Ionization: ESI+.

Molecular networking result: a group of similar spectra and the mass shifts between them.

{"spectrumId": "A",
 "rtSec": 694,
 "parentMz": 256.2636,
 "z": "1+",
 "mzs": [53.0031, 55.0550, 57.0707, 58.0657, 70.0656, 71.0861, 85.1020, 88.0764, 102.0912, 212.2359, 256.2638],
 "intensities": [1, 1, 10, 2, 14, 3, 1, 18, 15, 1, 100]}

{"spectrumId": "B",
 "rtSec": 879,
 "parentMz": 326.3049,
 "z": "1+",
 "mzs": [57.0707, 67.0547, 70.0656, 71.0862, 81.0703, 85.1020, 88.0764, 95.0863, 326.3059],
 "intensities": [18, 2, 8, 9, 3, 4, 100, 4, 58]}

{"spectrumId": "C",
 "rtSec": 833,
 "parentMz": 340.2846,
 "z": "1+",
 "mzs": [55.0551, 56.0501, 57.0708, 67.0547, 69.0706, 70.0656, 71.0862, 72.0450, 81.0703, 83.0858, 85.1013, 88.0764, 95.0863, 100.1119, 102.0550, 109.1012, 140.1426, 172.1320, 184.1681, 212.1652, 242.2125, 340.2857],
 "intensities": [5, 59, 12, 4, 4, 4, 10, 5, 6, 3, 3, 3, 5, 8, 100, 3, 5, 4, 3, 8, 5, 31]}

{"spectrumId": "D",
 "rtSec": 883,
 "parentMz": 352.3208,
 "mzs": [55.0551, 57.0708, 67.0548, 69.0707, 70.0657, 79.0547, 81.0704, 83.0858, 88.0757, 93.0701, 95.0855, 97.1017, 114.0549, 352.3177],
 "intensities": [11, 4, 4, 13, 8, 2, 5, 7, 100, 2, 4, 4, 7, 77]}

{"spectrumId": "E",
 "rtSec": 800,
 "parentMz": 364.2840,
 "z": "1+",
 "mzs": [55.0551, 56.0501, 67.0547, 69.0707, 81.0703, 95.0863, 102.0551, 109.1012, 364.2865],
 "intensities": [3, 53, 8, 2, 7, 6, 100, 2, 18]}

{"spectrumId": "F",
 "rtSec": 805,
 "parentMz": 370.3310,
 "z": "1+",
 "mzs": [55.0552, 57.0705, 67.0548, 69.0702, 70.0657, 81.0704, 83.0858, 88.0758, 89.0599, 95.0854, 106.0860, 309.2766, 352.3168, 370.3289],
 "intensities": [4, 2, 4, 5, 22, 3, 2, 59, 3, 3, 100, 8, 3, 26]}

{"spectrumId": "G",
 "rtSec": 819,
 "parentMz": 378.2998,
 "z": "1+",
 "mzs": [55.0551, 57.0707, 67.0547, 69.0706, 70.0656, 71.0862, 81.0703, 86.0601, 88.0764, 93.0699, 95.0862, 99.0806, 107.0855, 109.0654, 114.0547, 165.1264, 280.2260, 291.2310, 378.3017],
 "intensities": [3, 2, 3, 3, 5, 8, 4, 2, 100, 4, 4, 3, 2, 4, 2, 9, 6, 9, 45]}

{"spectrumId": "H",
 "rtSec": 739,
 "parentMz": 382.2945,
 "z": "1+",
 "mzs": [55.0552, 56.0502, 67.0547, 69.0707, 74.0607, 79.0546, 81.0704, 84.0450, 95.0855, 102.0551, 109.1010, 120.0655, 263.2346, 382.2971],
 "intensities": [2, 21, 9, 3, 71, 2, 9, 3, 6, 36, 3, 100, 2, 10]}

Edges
A to B: +70.0412, +C4H6O
B to D: +26.0159, +C2H2
B to G: +51.9949, +C3O
B to C: +13.9797, +O -H2
D to F: +18.0102, +H2O
C to E: +23.9994, +C2
E to H: +18.0104, +H2O

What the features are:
A: Peaks explained: 102.0912 C5H12NO+, 88.0764 C4H10NO+, 71.0861 C5H11+, 70.0656 C4H8N+, 57.0707 C4H9+. Formula C16H33NO, ion [M+H]+. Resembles 4-Dodecylmorpholine (CCCCCCCCCCCCN1CCOCC1) but not peak for peak; possibly an isomer. Chain isomers are possible.
B: Fragments: 88.0764 C4H10NO+, 57.0707 C4H9+. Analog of Palmitoylethanolamide (CCCCCCCCCCCCCCCC(=O)NCCO); mass difference +26.0157, +C2H2. Ion C20H40NO2+, neutral C20H39NO2. Probably C2H2 more (two carbons and a double bond); the site is not known.
D: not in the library; C22H41NO2 as [M+H]+, related to B by +C2H2.
G: Ion formula C23H40NO3+; adduct and structure open.
C: Peaks explained: 102.0550 C4H8NO2+, 57.0708 C4H9+, 56.0501 C3H6N+. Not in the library, but it fragments like Leu-C16:0 (CCCCCCCCCCCCCCCC(=O)NC(CC(C)C)C(=O)O) offset by -30.0470 = -C2H6. That gives C20H37NO3 ([M+H]+). Treat the relationship as a lead only.
F: Fragments: 106.0860 C4H12NO2+, 88.0758 C4H10NO+, 70.0657 C4H8N+. Tentative: FA 18:1 amide of diethanolamine (C22H43NO3, [M+H]+). Compound class: N-acyl amide.
E: Level 3: related to FA 18:2 amide of norvaline, with -CH4 (-16.0313 Da). Formula C22H37NO3, [M+H]+.
H: Ion formula C22H40NO4+; adduct and structure open.
